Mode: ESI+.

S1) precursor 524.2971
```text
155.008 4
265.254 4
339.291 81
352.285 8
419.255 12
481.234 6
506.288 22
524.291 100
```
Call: [M+H]+ of C24H46NO9P. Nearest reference: LPS 18:1; the fit is partial. Elutes at 1.3 min.
Annotated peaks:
  506.288 C24H45NO8P+ (H2O lost)
  419.255 C21H40O6P+
  352.285 C21H38NO3+
  339.291 C21H39O3+
  265.254 C18H33O+

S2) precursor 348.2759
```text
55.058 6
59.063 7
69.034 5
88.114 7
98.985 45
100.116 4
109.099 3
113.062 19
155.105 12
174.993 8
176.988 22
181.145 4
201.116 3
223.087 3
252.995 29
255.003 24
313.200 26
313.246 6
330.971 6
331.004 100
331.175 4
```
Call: Unassigned. Elutes at 1.4 min.

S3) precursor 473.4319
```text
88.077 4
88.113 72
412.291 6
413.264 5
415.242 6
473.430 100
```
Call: No confident match or formula. Elutes at 3.0 min.

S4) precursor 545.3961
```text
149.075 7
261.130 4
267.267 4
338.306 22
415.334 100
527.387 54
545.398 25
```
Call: C29H57N2O5S+; most likely C29H56N2O5S as [M+H]+. No structure assigned. Likely class: Fatty Acyls. Elutes at 4.0 min.
Structure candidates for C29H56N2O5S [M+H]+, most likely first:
  CCCCCCCCCCCCCCCCCC(=O)SCCNC(=O)CCNC(=O)C(O)C(C)(C)CO (in silico), p=0.17
  not listed, p=0.83
Annotated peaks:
  545.398 precursor
  527.387 C29H55N2O4S+ (H2O lost)
  338.306 C21H40NO2+
  149.075 C5H13N2OS+

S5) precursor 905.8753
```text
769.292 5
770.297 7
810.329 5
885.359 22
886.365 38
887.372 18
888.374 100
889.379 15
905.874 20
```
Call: Unknown. Elutes at 4.1 min.

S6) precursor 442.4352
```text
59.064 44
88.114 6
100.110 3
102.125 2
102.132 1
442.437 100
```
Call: Unknown. Elutes at 5.1 min.

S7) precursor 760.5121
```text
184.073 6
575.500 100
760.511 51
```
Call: The ion is C40H75NO10P+. Elutes at 5.2 min.
Annotated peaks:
  760.511 precursor
  575.500 C37H67O4+
  184.073 C5H15NO4P+

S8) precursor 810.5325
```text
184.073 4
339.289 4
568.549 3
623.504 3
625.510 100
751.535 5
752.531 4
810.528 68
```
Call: The ion is C44H77NO10P+. Elutes at 5.2 min.
Annotated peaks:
  810.528 precursor
  339.289 C21H39O3+

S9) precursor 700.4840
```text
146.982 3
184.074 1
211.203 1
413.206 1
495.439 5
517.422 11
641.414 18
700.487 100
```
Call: Lipid PC 28:0 (C36H72NO8P, [M+Na]+), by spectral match. Only the total of carbons and double bonds is known. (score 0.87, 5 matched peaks). Elutes at 5.3 min.
Annotated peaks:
  700.487 precursor
  641.414 C33H63NaO8P+ (C3H9N lost)
  413.206 C19H35NaO6P+
  146.982 C2H5NaO4P+

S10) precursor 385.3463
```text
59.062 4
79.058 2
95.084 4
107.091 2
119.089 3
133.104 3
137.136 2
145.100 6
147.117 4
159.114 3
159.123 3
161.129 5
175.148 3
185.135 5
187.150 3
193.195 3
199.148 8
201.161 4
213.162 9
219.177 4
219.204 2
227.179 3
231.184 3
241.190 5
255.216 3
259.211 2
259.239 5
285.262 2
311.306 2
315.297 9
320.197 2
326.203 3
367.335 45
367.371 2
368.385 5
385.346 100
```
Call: The ion is C27H45O+. Likely class: Steroids and steroid derivatives. Elutes at 5.6 min.
Structure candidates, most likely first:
  Vitamin D3, C=C1CCC(O)CC1=CC=C1CCCC2(C)C1CCC2C(C)CCCC(C)C as [M+H]+, p=0.15
  7alpha-Hydroxycholesterol, CC(C)CCCC(C)C1CCC2C3C(O)C=C4CC(O)CCC4(C)C3CCC12C as [M+H-H2O]+, p=0.05
  not listed, p=0.80
Annotated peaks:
  385.346 precursor
  367.335 C27H43+ (H2O lost)
  227.179 C17H23+
  199.148 C15H19+
  193.195 C14H25+
  175.148 C13H19+
  147.117 C11H15+
  145.100 C11H13+

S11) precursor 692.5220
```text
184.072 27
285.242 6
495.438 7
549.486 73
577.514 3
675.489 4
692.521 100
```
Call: The ion is C37H75NO8P+. Likely class: Glycerophospholipids. Elutes at 5.6 min.
Annotated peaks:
  692.521 precursor
  549.486 C35H65O4+
  495.438 C31H59O4+
  285.242 C17H33O3+
  184.072 C5H15NO4P+

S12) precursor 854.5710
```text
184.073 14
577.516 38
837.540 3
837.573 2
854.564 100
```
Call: Formula only (level 4): ion C43H85NO13P+; adduct uncertain. Elutes at 5.6 min.
Annotated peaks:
  577.516 C37H69O4+
  184.073 C5H15NO4P+

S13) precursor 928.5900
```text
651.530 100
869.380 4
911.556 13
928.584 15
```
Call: Fragments are those of a phosphatidylinositol. Mass fits PI 40:6, C49H83O13P, as [M+NH4]+. Elutes at 5.7 min.

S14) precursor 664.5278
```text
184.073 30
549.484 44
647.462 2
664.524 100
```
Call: [M+H]+ of PC O-28:0, C36H74NO7P (rule-based lipid annotation). Elutes at 5.7 min.
Annotated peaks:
  664.524 precursor
  549.484 C35H65O4+
  184.073 C5H15NO4P+

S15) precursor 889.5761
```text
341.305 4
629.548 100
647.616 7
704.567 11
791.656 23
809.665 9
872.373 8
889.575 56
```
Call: C47H86O13P+; most likely C47H85O13P as [M+H]+. No structure assigned. Elutes at 6.0 min.
Annotated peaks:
  889.575 precursor
  647.616 C46H79O+
  629.548 C41H73O4+
  341.305 C21H41O3+

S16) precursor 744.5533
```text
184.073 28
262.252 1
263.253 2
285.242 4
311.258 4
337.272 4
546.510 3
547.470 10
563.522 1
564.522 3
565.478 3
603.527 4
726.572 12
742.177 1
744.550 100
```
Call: The ion is best explained as C41H79NO8P+. Elutes at 6.0 min.
Annotated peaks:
  744.550 precursor
  563.522 C40H67O+
  547.470 C35H63O4+
  546.510 C32H68NO5+
  337.272 C21H37O3+
  311.258 C19H35O3+
  285.242 C17H33O3+
  184.073 C5H15NO4P+

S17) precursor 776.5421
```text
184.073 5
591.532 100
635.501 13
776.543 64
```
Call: The ion is C41H79NO10P+. Elutes at 6.0 min.
Annotated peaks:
  776.543 precursor
  635.501 C35H72O7P+
  591.532 C38H71O4+
  184.073 C5H15NO4P+

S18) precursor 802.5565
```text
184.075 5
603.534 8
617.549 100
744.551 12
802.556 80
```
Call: phosphatidylserine; PS 37:2; C43H80NO10P; [M+H]+. Only the total of carbons and double bonds is known. Elutes at 6.1 min.
Annotated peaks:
  802.556 precursor
  744.551 C41H79NO8P+ (C2H2O2 lost)
  617.549 C40H73O4+
  603.534 C39H71O4+

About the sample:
Sample origin: Mus musculus
Study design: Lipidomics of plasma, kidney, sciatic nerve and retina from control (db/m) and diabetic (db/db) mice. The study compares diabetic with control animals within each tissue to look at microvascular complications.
Sample: enos background: +/+; health: control; genotype: db/m; material: sciatic nerve
Data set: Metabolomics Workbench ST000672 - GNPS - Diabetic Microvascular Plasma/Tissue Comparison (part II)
